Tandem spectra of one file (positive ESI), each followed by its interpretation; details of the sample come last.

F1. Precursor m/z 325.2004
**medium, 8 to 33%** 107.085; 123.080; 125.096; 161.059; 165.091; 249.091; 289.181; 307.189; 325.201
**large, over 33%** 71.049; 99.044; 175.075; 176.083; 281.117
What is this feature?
Ion formula C18H29O5+; adduct and structure open. Elutes at 280 s.
Peaks: 325.201 = C18H29O5+ (precursor) | 176.083 = C11H12O2+• | 175.075 = C11H11O2+ | 165.091 = C10H13O2+ | 161.059 = C10H9O2+ | 107.085 = C8H11+ | 99.044 = C5H7O2+ | 71.049 = C4H7O+

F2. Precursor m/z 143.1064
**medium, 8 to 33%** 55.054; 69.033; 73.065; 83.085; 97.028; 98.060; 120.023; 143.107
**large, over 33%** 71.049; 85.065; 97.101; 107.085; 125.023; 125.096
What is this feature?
Ion formula C8H15O2+; adduct and structure open. Elutes at 282 s.
Peaks: 143.107 = C8H15O2+ (precursor) | 107.085 = C8H11+ | 97.101 = C7H13+ | 85.065 = C5H9O+ | 83.085 = C6H11+ | 73.065 = C4H9O+ | 71.049 = C4H7O+ | 69.033 = C4H5O+ | 55.054 = C4H7+

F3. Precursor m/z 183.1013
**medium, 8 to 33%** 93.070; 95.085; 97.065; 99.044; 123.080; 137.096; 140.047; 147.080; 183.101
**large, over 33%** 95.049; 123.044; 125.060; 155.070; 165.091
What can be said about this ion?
Ion formula C10H15O3+; adduct and structure open. Elutes at 282 s.
Peaks: 183.101 = C10H15O3+ (precursor) | 165.091 = C10H13O2+ | 155.070 = C8H11O3+ | 147.080 = C10H11O+ | 140.047 = C7H8O3+• | 137.096 = C9H13O+ | 125.060 = C7H9O2+ | 123.044 = C7H7O2+ | 99.044 = C5H7O2+ | 97.065 = C6H9O+ | 95.085 = C7H11+ | 95.049 = C6H7O+ | 93.070 = C7H9+

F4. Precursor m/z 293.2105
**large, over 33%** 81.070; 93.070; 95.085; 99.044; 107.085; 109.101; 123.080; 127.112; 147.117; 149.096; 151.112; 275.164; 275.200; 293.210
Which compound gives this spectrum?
Ion formula C18H29O3+; adduct and structure open. Elutes at 283 s.
Peaks: 293.210 = C18H29O3+ (precursor) | 275.200 = C18H27O2+ | 151.112 = C10H15O+ | 149.096 = C10H13O+ | 147.117 = C11H15+ | 127.112 = C8H15O+ | 109.101 = C8H13+ | 107.085 = C8H11+ | 99.044 = C5H7O2+ | 95.085 = C7H11+ | 93.070 = C7H9+ | 81.070 = C6H9+

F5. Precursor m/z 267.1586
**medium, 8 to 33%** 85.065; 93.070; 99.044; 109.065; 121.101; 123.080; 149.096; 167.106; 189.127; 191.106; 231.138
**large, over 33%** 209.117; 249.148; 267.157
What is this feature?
Unknown. Elutes at 284 s.

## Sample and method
Source given for the study: built environment
Acquired on: Q Exactive
Sample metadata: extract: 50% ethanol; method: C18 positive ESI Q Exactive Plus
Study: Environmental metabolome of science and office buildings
